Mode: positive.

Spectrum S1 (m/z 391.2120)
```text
149.0235 10000 [C8H5O3+]
391.2120 4910 [C22H31O6+ precursor]
373.2018 4055 [C22H29O5+ (loss of H2O)]
145.1013 3635 [C11H13+]
157.1014 3411 [C12H13+]
107.0856 3130 [C8H11+]
95.0856 3125 [C7H11+]
171.1169 2966 [C13H15+]
119.0857 2957 [C9H11+]
159.1170 2844 [C12H15+]
327.1958 2737 [C21H27O3+ (loss of CH2O2 + H2O)]
105.0700 2690 [C8H9+]
197.1328 2627 [C15H17+ (loss of C7H14O6)]
133.1013 2620 [C10H13+]
131.0856 2600 [C10H11+]
183.1169 2593 [C14H15+]
81.0701 2563 [C6H9+]
93.0701 2563 [C7H9+]
143.0857 2502 [C11H11+]
313.1802 2482 [C20H25O3+ (loss of C2H6O3)]
109.1013 2471 [C8H13+]
83.0494 2413 [C5H7O+]
121.1013 2404 [C9H13+]
95.0493 2374 [C6H7O+]
169.1012 2347 [C13H13+]
109.0650 2324 [C7H9O+]
147.0806 2220 [C10H11O+]
355.1908 2188 [C22H27O4+ (loss of 2 H2O)]
```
The ion is C22H31O6+. Eluted at 8.4 min.

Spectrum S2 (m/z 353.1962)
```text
119.0857 10000 [C9H11+]
243.1386 9414 [C16H19O2+ (loss of C3H10O4)]
145.1013 8315 [C11H13+]
214.1311 8208
107.0856 7993 [C8H11+]
95.0856 7822 [C7H11+]
271.1333 7710 [C17H19O3+ (loss of C2H10O3)]
335.1857 7710 [C19H27O5+ (loss of H2O)]
133.1013 7168 [C10H13+]
303.1595 7153 [C18H23O4+ (loss of CH6O2)]
121.1013 7100 [C9H13+]
163.0756 7012 [C10H11O2+ (loss of C9H18O4)]
81.0701 6904 [C6H9+]
93.0700 6860 [C7H9+]
109.1013 6846 [C8H13+]
275.1647 6841 [C17H23O3+ (loss of C2H6O3)]
159.1169 6758 [C12H15+ (loss of C7H14O6)]
273.1490 6567 [C17H21O3+ (loss of C2H8O3)]
141.0548 6562 [C7H9O3+]
257.1540 6528 [C17H21O2+ (loss of C2H8O4)]
157.1015 6514 [C12H13+ (loss of C7H16O6)]
105.0700 6509 [C8H9+]
95.0492 6455 [C6H7O+]
123.0805 6226 [C8H11O+]
135.0805 6099 [C9H11O+]
197.1326 6079
242.1262 6011
225.1283 5967 [C16H17O+ (loss of C3H12O5)]
```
The ion is C19H29O6+. Eluted at 8.4 min.

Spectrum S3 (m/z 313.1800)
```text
313.1801 10000 [C20H25O3+ precursor]
267.1748 3069 [C19H23O+ (loss of CH2O2)]
295.1698 3000 [C20H23O2+ (loss of H2O)]
145.1013 2339 [C11H13+ (loss of C9H12O3)]
105.0700 2280 [C8H9+]
217.1227 1785 [C14H17O2+ (loss of C6H8O)]
119.0856 1754 [C9H11+ (loss of C11H14O3)]
171.1170 1534 [C13H15+ (loss of C7H10O3)]
143.0857 1294 [C11H11+ (loss of C9H14O3)]
131.0857 1225 [C10H11+ (loss of C10H14O3)]
133.1013 1172 [C10H13+ (loss of C10H12O3)]
95.0856 1100 [C7H11+]
107.0856 1039 [C8H11+]
123.0805 1033 [C8H11O+ (loss of C12H14O2)]
157.1014 1006 [C12H13+ (loss of C8H12O3)]
173.1326 942 [C13H17+ (loss of C7H8O3)]
93.0700 940 [C7H9+]
199.1118 926 [C14H15O+ (loss of C6H10O2)]
91.0543 878 [C7H7+]
81.0702 859 [C6H9+]
285.1849 836 [C19H25O2+ (loss of CO)]
147.1169 829 [C11H15+ (loss of C9H10O3)]
163.0756 808 [C10H11O2+ (loss of C10H14O)]
173.0962 752 [C12H13O+ (loss of C8H12O2)]
159.1171 740 [C12H15+ (loss of C8H10O3)]
161.0962 740 [C11H13O+ (loss of C9H12O2)]
191.1068 735 [C12H15O2+ (loss of C8H10O)]
211.1124 708 [C15H15O+ (loss of C5H10O2)]
```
The ion is C20H25O3+. Eluted at 8.5 min.

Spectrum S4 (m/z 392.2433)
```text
195.1171 10000 [C15H15+ (loss of C7H19NO5)]
131.0857 8242 [C10H11+]
145.1013 7676 [C11H13+]
185.1327 7510 [C14H17+]
157.1014 7363 [C12H13+]
143.0857 6948 [C11H11+]
183.1171 6890 [C14H15+]
357.2071 6353 [C22H29O4+ (loss of H2O + NH3)]
209.1329 6211 [C16H17+ (loss of C6H17NO5)]
297.1854 6187 [C20H25O2+ (loss of C2H9NO3)]
169.1013 6113 [C13H13+]
173.0963 5752 [C12H13O+]
171.1170 5693 [C13H15+]
105.0700 5684 [C8H9+]
251.1800 5532 [C19H23+ (loss of C3H11NO5)]
107.0856 5244 [C8H11+]
201.1277 5215 [C14H17O+ (loss of C8H17NO4)]
279.1747 5142 [C20H23O+ (loss of C2H11NO4)]
197.1328 5088 [C15H17+ (loss of C7H17NO5)]
181.1013 5059 [C14H13+]
95.0856 4829 [C7H11+]
133.1013 4712 [C10H13+]
159.1171 4702 [C12H15+]
269.1905 4414 [C19H25O+ (loss of C3H9NO4)]
93.0700 4395 [C7H9+]
81.0702 4377 [C6H9+]
119.0857 4143 [C9H11+]
95.0493 4126 [C6H7O+]
```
The ion is C22H34NO5+. Eluted at 8.8 min.

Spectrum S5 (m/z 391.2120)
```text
149.0236 10000 [C8H5O3+]
391.2111 4517 [C22H31O6+ precursor]
107.0856 2717 [C8H11+]
119.0856 2571 [C9H11+]
145.1014 2512 [C11H13+]
81.0701 2361 [C6H9+]
157.1015 2327 [C12H13+]
93.0700 2256 [C7H9+]
373.2009 2241 [C22H29O5+ (loss of H2O)]
374.1922 2205
95.0857 2157 [C7H11+]
159.1171 2137 [C12H15+]
105.0700 2061 [C8H9+]
313.1801 1987 [C20H25O3+ (loss of C2H6O3)]
131.0857 1899 [C10H11+]
95.0493 1835 [C6H7O+]
109.1013 1821 [C8H13+]
109.0649 1812 [C7H9O+]
121.1012 1785 [C9H13+]
133.1014 1731 [C10H13+]
135.0808 1710 [C9H11O+]
171.1170 1685 [C13H15+]
173.0963 1617 [C12H13O+]
143.0858 1600 [C11H11+]
295.1694 1588 [C20H23O2+ (loss of C2H8O4)]
161.0964 1566 [C11H13O+]
225.1279 1547 [C16H17O+ (loss of C6H14O5)]
183.1171 1534 [C14H15+]
```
The ion is C22H31O6+. Eluted at 8.8 min.

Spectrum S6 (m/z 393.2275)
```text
217.1226 10000 [C14H17O2+ (loss of C8H16O4)]
145.1013 8838 [C11H13+]
105.0700 8770 [C8H9+]
243.1382 8286 [C16H19O2+ (loss of C6H14O4)]
297.1847 8184 [C20H25O2+ (loss of C2H8O4)]
119.0856 7246 [C9H11+]
131.0856 6636 [C10H11+]
189.1275 6572 [C13H17O+]
245.1538 6523 [C16H21O2+ (loss of C6H12O4)]
171.1170 6372 [C13H15+]
143.0857 5776 [C11H11+]
107.0856 5742 [C8H11+]
315.1949 5684 [C20H27O3+ (loss of C2H6O3)]
157.1013 5615 [C12H13+]
133.1013 5571 [C10H13+]
93.0700 5186 [C7H9+]
177.0912 4954 [C11H13O2+]
197.1326 4673 [C15H17+ (loss of C7H16O6)]
215.1433 4661 [C15H19O+ (loss of C7H14O5)]
81.0701 4507 [C6H9+]
97.0649 4417 [C6H9O+]
95.0856 4214 [C7H11+]
261.1483 4177 [C16H21O3+ (loss of C6H12O3)]
159.1170 4089 [C12H15+]
91.0542 3760 [C7H7+]
185.1326 3650 [C14H17+]
121.1013 3455 [C9H13+]
169.1013 3425 [C13H13+]
```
The ion is C22H33O6+. Eluted at 8.9 min.

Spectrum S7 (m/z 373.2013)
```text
373.2014 10000 [C22H29O5+ precursor]
83.0857 7280 [C6H11+]
270.2431 6260
95.0493 5918 [C6H7O+]
101.0963 5420 [C6H13O+]
313.1801 5269 [C20H25O3+ (loss of C2H4O2)]
295.1698 4900 [C20H23O2+ (loss of C2H6O3)]
119.0857 4448 [C9H11+]
267.1748 4329 [C19H23O+ (loss of C3H6O4)]
355.1910 4304 [C22H27O4+ (loss of H2O)]
105.0699 4160 [C8H9+]
95.0856 4136 [C7H11+]
81.0701 4048 [C6H9+]
145.1014 3877 [C11H13+]
207.1174 3860 [C16H15+ (loss of C6H14O5)]
143.0857 3799 [C11H11+]
107.0857 3721 [C8H11+]
133.1013 3701 [C10H13+]
195.1173 3679 [C15H15+ (loss of C7H14O5)]
121.1013 3674 [C9H13+]
171.1170 3633 [C13H15+]
123.0806 3613 [C8H11O+]
209.1331 3577 [C16H17+ (loss of C6H12O5)]
157.1015 3540 [C12H13+]
131.0858 3423 [C10H11+]
183.1169 3357 [C14H15+ (loss of C8H14O5)]
93.0701 3328 [C7H9+]
159.1169 3030 [C12H15+]
```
The ion is C22H29O5+. Eluted at 9.0 min.

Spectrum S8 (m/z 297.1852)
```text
247.1696 10000 [C16H23O2+ (loss of C4H2)]
297.1848 8549 [C20H25O2+ precursor]
145.1013 3439 [C11H13+ (loss of C9H12O2)]
159.1171 3182 [C12H15+ (loss of C8H10O2)]
201.1640 2113 [C15H21+ (loss of C5H4O2)]
279.1962 1939
119.0856 1906 [C9H11+ (loss of C11H14O2)]
205.1589 1857 [C14H21O+ (loss of C6H4O)]
95.0856 1804 [C7H11+]
219.1745 1776
191.1068 1767 [C12H15O2+ (loss of C8H10)]
251.1797 1664 [C19H23+ (loss of CH2O2)]
131.0857 1654 [C10H11+ (loss of C10H14O2)]
107.0856 1613 [C8H11+ (loss of C12H14O2)]
205.1227 1561 [C13H17O2+ (loss of C7H8)]
195.1175 1534 [C15H15+ (loss of C5H10O2)]
81.0701 1503 [C6H9+]
105.0700 1382 [C8H9+ (loss of C12H16O2)]
93.0700 1353 [C7H9+]
121.1013 1353 [C9H13+ (loss of C11H12O2)]
109.1013 1346 [C8H13+ (loss of C12H12O2)]
157.1013 1330 [C12H13+ (loss of C8H12O2)]
241.1228 1265 [C16H17O2+ (loss of C4H8)]
209.1331 1264 [C16H17+ (loss of C4H8O2)]
279.1728 1241
183.1169 1227 [C14H15+ (loss of C6H10O2)]
133.1013 1221 [C10H13+ (loss of C10H12O2)]
143.0858 1176 [C11H11+ (loss of C9H14O2)]
```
The ion is C20H25O2+. Eluted at 9.3 min.

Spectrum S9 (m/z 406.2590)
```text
195.1171 10000 [C15H15+]
157.1014 9497 [C12H13+]
143.0857 8843 [C11H11+]
209.1329 8594 [C16H17+ (loss of C7H19NO5)]
185.1327 7671 [C14H17+]
297.1850 7124 [C20H25O2+ (loss of C3H11NO3)]
107.0857 6909 [C8H11+]
171.1169 6851 [C13H15+]
131.0857 6772 [C10H11+]
105.0700 6538 [C8H9+]
145.1013 6387 [C11H13+]
119.0857 6353 [C9H11+]
213.1276 6318 [C15H17O+ (loss of C8H19NO4)]
95.0857 6270 [C7H11+]
183.1170 6099 [C14H15+]
269.1902 6025 [C19H25O+ (loss of C4H11NO4)]
251.1800 5967
253.1592 5903
169.1014 5825 [C13H13+]
93.0700 5444 [C7H9+]
227.1434 4949 [C16H19O+ (loss of C7H17NO4)]
199.1120 4939 [C14H15O+]
121.1013 4934 [C9H13+]
159.1170 4924 [C12H15+]
279.1748 4858 [C20H23O+ (loss of C3H13NO4)]
81.0701 4773 [C6H9+]
133.1013 4763 [C10H13+]
177.0912 4277 [C11H13O2+]
```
The ion is C23H36NO5+. Eluted at 9.4 min.

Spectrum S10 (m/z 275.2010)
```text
243.1747 10000 [C17H23O+ (loss of CH4O)]
119.0856 9370 [C9H11+ (loss of C9H16O2)]
115.0755 6548 [C6H11O2+ (loss of C12H16)]
105.0700 5283 [C8H9+ (loss of C10H18O2)]
225.1641 5083 [C17H21+ (loss of CH6O2)]
169.1014 4246
95.0856 2937 [C7H11+ (loss of C11H16O2)]
275.2012 2854 [C18H27O2+ precursor]
201.1639 2744 [C15H21+ (loss of C3H6O2)]
81.0701 2588 [C6H9+ (loss of C12H18O2)]
145.1013 2238 [C11H13+ (loss of C7H14O2)]
147.1170 2155 [C11H15+ (loss of C7H12O2)]
159.1171 1965 [C12H15+ (loss of C6H12O2)]
183.1171 1678
133.1013 1632 [C10H13+ (loss of C8H14O2)]
187.1119 1479 [C13H15O+ (loss of C5H12O)]
173.1327 1350 [C13H17+ (loss of C5H10O2)]
197.1327 1304 [C15H17+ (loss of C3H10O2)]
121.1013 1278 [C9H13+ (loss of C9H14O2)]
107.0856 1199 [C8H11+ (loss of C10H16O2)]
257.1540 1180
157.1014 1166 [C12H13+ (loss of C6H14O2)]
215.1434 1042 [C15H19O+ (loss of C3H8O)]
161.1327 1028 [C12H17+ (loss of C6H10O2)]
143.0857 1017 [C11H11+ (loss of C7H16O2)]
85.0650 972 [C5H9O+ (loss of C13H18O)]
131.0857 967 [C10H11+ (loss of C8H16O2)]
109.1013 828 [C8H13+ (loss of C10H14O2)]
```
The ion is C18H27O2+. Eluted at 9.4 min.

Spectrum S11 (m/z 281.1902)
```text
281.1897 10000 [C20H25O+ precursor]
221.1328 9397 [C17H17+ (loss of C3H8O)]
81.0701 4878 [C6H9+]
119.0857 4752 [C9H11+ (loss of C11H14O)]
163.0756 4564
239.1434 4194 [C17H19O+ (loss of C3H6)]
147.1170 4134 [C11H15+ (loss of C9H10O)]
225.1283 3994 [C16H17O+ (loss of C4H8)]
105.0336 3964 [C7H5O+ (loss of C13H20)]
95.0856 3910 [C7H11+ (loss of C13H14O)]
249.1488 3901
105.0700 3887 [C8H9+ (loss of C12H16O)]
231.1383 3827
197.1326 3594 [C15H17+ (loss of C5H8O)]
107.0856 3522 [C8H11+ (loss of C12H14O)]
169.1012 3376 [C13H13+ (loss of C7H12O)]
203.1433 3367 [C14H19O+ (loss of C6H6)]
145.1013 3313 [C11H13+ (loss of C9H12O)]
253.1954 3075 [C19H25+ (loss of CO)]
133.1013 3019 [C10H13+ (loss of C10H12O)]
93.0700 3018 [C7H9+ (loss of C13H16O)]
121.1013 3006 [C9H13+ (loss of C11H12O)]
221.1539 2928
143.0858 2751 [C11H11+ (loss of C9H14O)]
171.1171 2746 [C13H15+ (loss of C7H10O)]
99.0806 2652 [C6H11O+ (loss of C14H14)]
109.1013 2624 [C8H13+ (loss of C12H12O)]
189.1277 2588 [C13H17O+ (loss of C7H8)]
```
Best ion formula, uncertain: C20H25O+. Eluted at 9.5 min.

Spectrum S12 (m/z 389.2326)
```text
131.0857 10000 [C10H11+]
145.1014 7818 [C11H13+]
239.1435 7612 [C17H19O+ (loss of C6H14O4)]
143.0858 7115 [C11H11+]
211.1484 6758 [C16H19+ (loss of C7H14O5)]
221.1333 6574
169.1013 6367 [C13H13+]
83.0494 6071 [C5H7O+]
195.1171 6038 [C15H15+ (loss of C8H18O5)]
105.0700 5876 [C8H9+]
171.1170 5561 [C13H15+]
119.0857 5399 [C9H11+]
157.1014 4980 [C12H13+]
81.0702 4950 [C6H9+]
155.0857 4914 [C12H11+]
199.1121 4897 [C14H15O+ (loss of C9H18O4)]
183.1170 4674 [C14H15+]
181.1012 4328 [C14H13+]
93.0700 4302 [C7H9+]
107.0856 4135 [C8H11+]
173.0964 4054 [C12H13O+]
209.1329 4001 [C16H17+ (loss of C7H16O5)]
297.1849 3923 [C20H25O2+ (loss of C3H8O3)]
159.0807 3795 [C11H11O+]
95.0856 3719 [C7H11+]
133.1012 3577 [C10H13+]
91.0543 3387 [C7H7+]
109.0650 3251 [C7H9O+]
```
The ion is C23H33O5+. Eluted at 9.9 min.

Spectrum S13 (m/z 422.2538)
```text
313.1801 10000 [C20H25O3+ (loss of C3H11NO3)]
295.1696 5894 [C20H23O2+ (loss of C3H13NO4)]
267.1746 5566
241.1225 3254
145.1013 2959 [C11H13+]
95.0507 2937
217.1225 2620 [C14H17O2+]
131.0856 2600 [C10H11+]
105.0715 2598
143.0856 2598 [C11H11+]
183.1169 2465 [C14H15+]
249.1641 2458
119.0872 2399
285.1850 2375 [C19H25O2+ (loss of C4H11NO4)]
255.1383 2301
209.1327 2300 [C16H17+]
157.1013 2295 [C12H13+]
171.0806 2269 [C12H11O+]
211.1121 2205 [C15H15O+]
197.1326 2166 [C15H17+]
225.1277 2056 [C16H17O+ (loss of C7H19NO5)]
171.1170 2048 [C13H15+]
213.1275 2035 [C15H17O+]
95.0870 1976
169.1013 1964 [C13H13+]
239.1796 1964 [C18H23+ (loss of C5H13NO6)]
195.1169 1915 [C15H15+]
107.0871 1892
```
Likely formula C23H32O6 ([M+NH4]+, ion C23H36NO6+). Eluted at 9.9 min.

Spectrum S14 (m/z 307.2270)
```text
275.2007 10000 [C18H27O2+ (loss of CH4O)]
307.2266 2866 [C19H31O3+ precursor]
151.1119 2705 [C10H15O+ (loss of C9H16O2)]
247.2059 2385 [C17H27O+ (loss of C2H4O2)]
163.1119 2197 [C11H15O+ (loss of C8H16O2)]
107.0856 1290 [C8H11+]
275.1658 1107
95.0856 983 [C7H11+]
147.1169 978 [C11H15+ (loss of C8H16O3)]
135.1169 897 [C10H15+ (loss of C9H16O3)]
149.0963 884 [C10H13O+ (loss of C9H18O2)]
121.1013 851 [C9H13+ (loss of C10H18O3)]
119.0856 769 [C9H11+ (loss of C10H20O3)]
133.1013 707 [C10H13+ (loss of C9H18O3)]
109.1013 701 [C8H13+ (loss of C11H18O3)]
175.1483 690
159.1171 659 [C12H15+ (loss of C7H16O3)]
257.1902 648 [C18H25O+ (loss of CH6O2)]
145.1013 633 [C11H13+ (loss of C8H18O3)]
81.0701 621 [C6H9+]
105.0700 611 [C8H9+]
173.1326 598 [C13H17+ (loss of C6H14O3)]
93.0700 587 [C7H9+]
123.0805 577 [C8H11O+ (loss of C11H20O2)]
229.1593 575
161.1327 566 [C12H17+ (loss of C7H14O3)]
177.1274 558 [C12H17O+ (loss of C7H14O2)]
135.0806 515 [C9H11O+ (loss of C10H20O2)]
```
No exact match. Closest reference: 8-[3-oxo-2-[(E)-pent-2-enyl]cyclopenten-1-yl]octanoic acid, CCC=CCC1=C(CCCCCCCC(=O)O)CCC1=O ([M+H]+ 293.2111), shifted by +14.0157 (+CH2). So [M+H]+ of C19H30O3. The scaffold is a hypothesis. Eluted at 9.9 min.

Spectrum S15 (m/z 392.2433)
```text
297.1851 10000 [C20H25O2+ (loss of C2H9NO3)]
315.1957 6589 [C20H27O3+ (loss of C2H7NO2)]
257.1538 5823 [C17H21O2+ (loss of C5H13NO3)]
279.1746 5304 [C20H23O+ (loss of C2H11NO4)]
105.0699 4760 [C8H9+]
223.1120 4360
145.1013 4221 [C11H13+]
119.0856 2986 [C9H11+]
172.9557 2803
219.1380 2439 [C14H19O2+ (loss of C8H15NO3)]
107.0856 2175 [C8H11+]
133.1012 2114 [C10H13+]
177.0911 1962 [C11H13O2+]
91.0542 1934 [C7H7+]
235.1327 1645 [C14H19O3+ (loss of C8H15NO2)]
217.1225 1628 [C14H17O2+ (loss of C8H17NO3)]
207.1015 1618 [C12H15O3+ (loss of C10H19NO2)]
147.1169 1594 [C11H15+]
131.0856 1563 [C10H11+]
241.1223 1504
93.0699 1478 [C7H9+]
81.0701 1220 [C6H9+]
287.2006 1205 [C19H27O2+ (loss of C3H7NO3)]
191.1067 1055 [C12H15O2+]
173.0962 1050 [C12H13O+]
229.1587 1045 [C16H21O+ (loss of C6H13NO4)]
251.1798 1033 [C19H23+ (loss of C3H11NO5)]
159.1170 992 [C12H15+]
```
Likely formula C22H30O5 ([M+NH4]+, ion C22H34NO5+). Eluted at 10.0 min.

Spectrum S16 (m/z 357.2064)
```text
121.1012 10000 [C9H13+]
251.1795 7085 [C19H23+ (loss of C3H6O4)]
195.1169 6353 [C15H15+ (loss of C7H14O4)]
297.1850 6211 [C20H25O2+ (loss of C2H4O2)]
209.1325 5251 [C16H17+ (loss of C6H12O4)]
241.1224 4012 [C16H17O2+ (loss of C6H12O2)]
279.1744 3974 [C20H23O+ (loss of C2H6O3)]
105.0699 3578 [C8H9+]
183.1169 3459 [C14H15+ (loss of C8H14O4)]
197.1324 3433 [C15H17+ (loss of C7H12O4)]
155.0855 3380 [C12H11+]
159.1169 3268 [C12H15+ (loss of C10H14O4)]
93.0699 3174 [C7H9+]
131.0856 3065 [C10H11+]
119.0856 3060 [C9H11+]
157.1013 2976 [C12H13+]
169.1012 2768 [C13H13+ (loss of C9H16O4)]
143.0856 2750 [C11H11+]
95.0855 2367 [C7H11+]
145.1012 2331 [C11H13+]
223.1121 2331 [C16H15O+ (loss of C6H14O3)]
181.1011 2219 [C14H13+ (loss of C8H16O4)]
81.0700 2195 [C6H9+]
129.0698 2152 [C10H9+]
211.1480 2123 [C16H19+ (loss of C6H10O4)]
229.1224 2115 [C15H17O2+ (loss of C7H12O2)]
255.1381 2034 [C17H19O2+ (loss of C5H10O2)]
107.0855 1875 [C8H11+]
```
The ion is C22H29O4+. Eluted at 10.2 min.

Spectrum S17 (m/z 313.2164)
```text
253.1955 10000 [C19H25+ (loss of C2H4O2)]
281.1904 9688 [C20H25O+ (loss of CH4O)]
167.1069 8662 [C10H15O2+ (loss of C11H14)]
313.2168 7051 [C21H29O2+ precursor]
271.2061 6499 [C19H27O+ (loss of C2H2O)]
107.0857 5854 [C8H11+]
197.1327 5601 [C15H17+ (loss of C6H12O2)]
121.1013 5034 [C9H13+ (loss of C12H16O2)]
95.0856 4587 [C7H11+]
159.1171 4480 [C12H15+ (loss of C9H14O2)]
157.1014 4136 [C12H13+ (loss of C9H16O2)]
171.1170 4009 [C13H15+ (loss of C8H14O2)]
149.0963 3962 [C10H13O+ (loss of C11H16O)]
119.0857 3950 [C9H11+ (loss of C12H18O2)]
211.1484 3909 [C16H19+ (loss of C5H10O2)]
183.1170 3728 [C14H15+ (loss of C7H14O2)]
81.0701 3706 [C6H9+]
145.1013 3691 [C11H13+ (loss of C10H16O2)]
109.1013 3679 [C8H13+]
105.0701 3313 [C8H9+]
169.1014 3311 [C13H13+ (loss of C8H16O2)]
93.0700 3303 [C7H9+]
173.1327 3123 [C13H17+ (loss of C8H12O2)]
95.0493 3005 [C6H7O+]
131.0857 2859 [C10H11+ (loss of C11H18O2)]
133.1013 2856 [C10H13+ (loss of C11H16O2)]
185.1328 2832 [C14H17+ (loss of C7H12O2)]
147.1170 2812 [C11H15+ (loss of C10H14O2)]
```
The ion is C21H29O2+. Eluted at 10.4 min.

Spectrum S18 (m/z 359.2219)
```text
105.0700 10000 [C8H9+]
243.1383 9497
299.2006 8403
145.1013 8232 [C11H13+]
109.1013 7974 [C8H13+]
81.0701 6973 [C6H9+]
119.0856 6089 [C9H11+]
157.1013 5347 [C12H13+]
133.1013 5317 [C10H13+]
95.0856 5068 [C7H11+]
91.0542 5059 [C7H7+]
131.0856 4954 [C10H11+]
257.1539 4382
107.0856 4307 [C8H11+]
177.0911 4294 [C11H13O2+ (loss of C11H18O2)]
143.0856 4209 [C11H11+]
93.0700 3923 [C7H9+]
197.1326 3889 [C15H17+ (loss of C7H14O4)]
121.1013 3550 [C9H13+]
171.1170 3169 [C13H15+ (loss of C9H16O4)]
231.1381 2922 [C15H19O2+ (loss of C7H12O2)]
147.1169 2722 [C11H15+]
159.1169 2668 [C12H15+]
199.1483 2600
169.1012 2483 [C13H13+ (loss of C9H18O4)]
185.1326 2351 [C14H17+ (loss of C8H14O4)]
359.2199 2335 [C22H31O4+ precursor]
225.1279 2231 [C16H17O+ (loss of C6H14O3)]
```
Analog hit: 9-hydroxy-1,4a-dimethyl-7-propan-2-yl-2,3,4,9,10,10a-hexahydrophenanthrene-1-carboxylic acid | CC(C)c1ccc2c(c1)C(O)CC1C(C)(C(=O)O)CCCC21C | [M+H]+ | delta +42.0106 | +C2H2O. Likely C22H30O4, observed as [M+H]+. The link is tentative. Eluted at 10.6 min.

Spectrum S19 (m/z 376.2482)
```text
299.2008 10000 [C20H27O2+ (loss of C2H7NO2)]
243.1383 8120 [C16H19O2+ (loss of C6H15NO2)]
105.0700 5195 [C8H9+]
81.0701 4790 [C6H9+]
109.1013 4297 [C8H13+]
145.1013 4238 [C11H13+]
119.0857 3132 [C9H11+]
257.1539 3020 [C17H21O2+ (loss of C5H13NO2)]
177.0911 2939 [C11H13O2+ (loss of C11H21NO2)]
133.1013 2876 [C10H13+]
95.0856 2837 [C7H11+]
157.1013 2727 [C12H13+]
91.0543 2539 [C7H7+]
131.0856 2296 [C10H11+]
231.1381 2175 [C15H19O2+ (loss of C7H15NO2)]
197.1327 2042 [C15H17+ (loss of C7H17NO4)]
107.0856 1997 [C8H11+]
143.0856 1909 [C11H11+]
93.0700 1895 [C7H9+]
203.1279 1722 [C10H19O4+ (loss of C12H15N)]
121.1013 1694 [C9H13+]
147.1170 1609 [C11H15+]
191.1068 1497 [C12H15O2+ (loss of C10H19NO2)]
171.1169 1477 [C13H15+]
219.1382 1416 [C14H19O2+ (loss of C8H15NO2)]
187.0755 1356 [C12H11O2+ (loss of C10H23NO2)]
199.1483 1310 [C15H19+ (loss of C7H15NO4)]
201.0913 1284 [C13H13O2+ (loss of C9H21NO2)]
```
The ion is C22H34NO4+. Eluted at 10.6 min.

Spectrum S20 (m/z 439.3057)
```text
109.1013 10000 [C8H13+]
95.0492 4575 [C6H7O+]
169.0862 4072 [C9H13O3+]
89.0599 3757
133.0861 2727
422.3562 2336
137.0598 2277 [C8H9O2+]
81.0701 1749 [C6H9+]
109.0649 1675 [C7H9O+]
239.1491 1628 [C10H23O6+]
193.1589 1588 [C13H21O+]
159.1170 1426 [C12H15+]
141.0912 1393 [C8H13O2+]
93.0700 1323 [C7H9+]
85.1014 1270 [C6H13+]
240.1527 1259
107.0856 1121 [C8H11+]
123.1169 1095 [C9H15+]
83.0494 1004 [C5H7O+]
121.1013 987 [C9H13+]
151.1119 975 [C10H15O+]
135.1170 972 [C10H15+]
134.0894 930
95.0856 918 [C7H11+]
105.0700 787 [C8H9+]
90.0631 761
219.1383 650 [C14H19O2+]
145.1014 649 [C11H13+]
```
Likely formula C25H42O6 ([M+H]+, ion C25H43O6+). Eluted at 10.9 min.

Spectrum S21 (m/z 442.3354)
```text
319.2998 10000 [C22H39O+ (loss of C3H9NO2S)]
81.0702 6528 [C6H9+]
95.0857 6230 [C7H11+]
336.3266 5703 [C22H42NO+ (loss of C3H6O2S)]
109.1014 5356 [C8H13+]
301.2895 4434 [C22H37+ (loss of C3H11NO3S)]
83.0858 3518 [C6H11+]
123.1171 3101 [C9H15+]
97.1013 3093 [C7H13+]
121.1012 2908 [C9H13+]
135.1169 2247 [C10H15+]
233.1902 2224 [C16H25O+]
161.1325 2000 [C12H17+]
107.0854 1694 [C8H11+]
149.1326 1638 [C11H17+]
133.1015 1591 [C10H13+]
147.1166 1570 [C11H15+]
111.1166 1567 [C8H15+]
119.0858 1442 [C9H11+]
93.0699 1389 [C7H9+]
393.2826 1238 [C24H41O2S+ (loss of CH7NO)]
114.0915 1213 [C6H12NO+]
175.1482 1154 [C13H19+]
105.0699 1119 [C8H9+]
137.1325 1080 [C10H17+]
219.1748 1016 [C15H23O+]
111.0805 1008 [C7H11O+]
163.1486 991 [C12H19+]
```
Ion C25H48NO3S+; neutral C25H47NO3S, RDBE 3; structure open. Eluted at 11.4 min.

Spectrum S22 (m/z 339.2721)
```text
339.2724 10000 [C21H39OS+ precursor]
95.0857 1219 [C7H11+]
109.1014 1087 [C8H13+]
81.0702 818 [C6H9+]
123.1168 649 [C9H15+]
137.1328 550 [C10H17+]
97.1014 517 [C7H13+]
289.2903 497 [C21H37+ (loss of H2OS)]
83.0857 465 [C6H11+]
163.1485 422 [C12H19+ (loss of C9H20OS)]
111.1168 355 [C8H15+]
135.1170 342 [C10H15+]
149.1328 315 [C11H17+ (loss of C10H22OS)]
121.1014 261 [C9H13+]
107.0858 253 [C8H11+]
205.1952 240 [C15H25+ (loss of C6H14OS)]
93.0700 229 [C7H9+]
77.0059 204 [C2H5OS+]
191.1800 201 [C14H23+ (loss of C7H16OS)]
165.1639 188 [C12H21+ (loss of C9H18OS)]
177.1639 176 [C13H21+ (loss of C8H18OS)]
151.1484 167 [C11H19+ (loss of C10H20OS)]
233.2275 158 [C17H29+ (loss of C4H10OS)]
147.1170 148 [C11H15+ (loss of C10H24OS)]
159.1175 137 [C12H15+ (loss of C9H24OS)]
243.1370 136
173.0979 124
201.1288 117
```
Level 4: C21H39OS+. Eluted at 11.6 min.

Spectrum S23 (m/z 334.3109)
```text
95.0857 10000 [C7H11+]
81.0702 8556 [C6H9+]
317.2847 7006 [C22H37O+ (loss of NH3)]
109.1012 5515 [C8H13+]
121.1013 2827 [C9H13+]
334.3107 2531 [C22H40NO+ precursor]
123.1169 2426 [C9H15+]
135.1171 2241 [C10H15+ (loss of C12H25NO)]
107.0857 2095 [C8H11+]
137.1328 1973 [C10H17+ (loss of C12H23NO)]
93.0701 1632 [C7H9+]
149.1331 1589 [C11H17+ (loss of C11H23NO)]
97.1012 1521 [C7H13+]
83.0857 1430 [C6H11+]
161.1330 1385 [C12H17+ (loss of C10H23NO)]
133.1014 1309 [C10H13+]
145.1013 1197 [C11H13+ (loss of C11H27NO)]
151.1480 1120 [C11H19+ (loss of C11H21NO)]
105.0702 1111 [C8H9+]
119.0857 1096 [C9H11+]
159.1171 1019 [C12H15+ (loss of C10H25NO)]
289.2898 996 [C21H37+ (loss of CH3NO)]
299.2741 964 [C22H35+ (loss of H2O + NH3)]
173.1331 901 [C13H17+ (loss of C9H23NO)]
79.0545 878 [C6H7+]
215.1807 817
163.1487 788 [C12H19+ (loss of C10H21NO)]
131.0860 756 [C10H11+]
```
The ion is C22H40NO+. Eluted at 11.8 min.

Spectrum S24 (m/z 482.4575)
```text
212.1648 10000 [C12H22NO2+]
166.1593 5913 [C11H20N+]
464.4471 4907 [C30H58NO2+ (loss of H2O)]
270.3161 2209 [C18H40N+]
194.1542 1959 [C12H20NO+]
85.1014 1107 [C6H13+]
89.0599 859
149.1329 840 [C11H17+]
268.3005 822 [C18H38N+]
482.4627 729 [C30H60NO3+ precursor]
133.0864 504
283.1756 406
93.0701 311
96.0810 311
107.0857 272
81.0704 232
436.4561 171
110.0965 153
95.0861 147
85.1062 143
83.0859 134
124.1118 131
121.1015 127
177.1124 121
159.1167 117
359.0336 104
```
Likely formula C30H59NO3 ([M+H]+, ion C30H60NO3+). Class: Fatty Acyls. Eluted at 13.1 min.

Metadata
Source given for the study: environmental samples
Mass spectrometer: Q Exactive
Study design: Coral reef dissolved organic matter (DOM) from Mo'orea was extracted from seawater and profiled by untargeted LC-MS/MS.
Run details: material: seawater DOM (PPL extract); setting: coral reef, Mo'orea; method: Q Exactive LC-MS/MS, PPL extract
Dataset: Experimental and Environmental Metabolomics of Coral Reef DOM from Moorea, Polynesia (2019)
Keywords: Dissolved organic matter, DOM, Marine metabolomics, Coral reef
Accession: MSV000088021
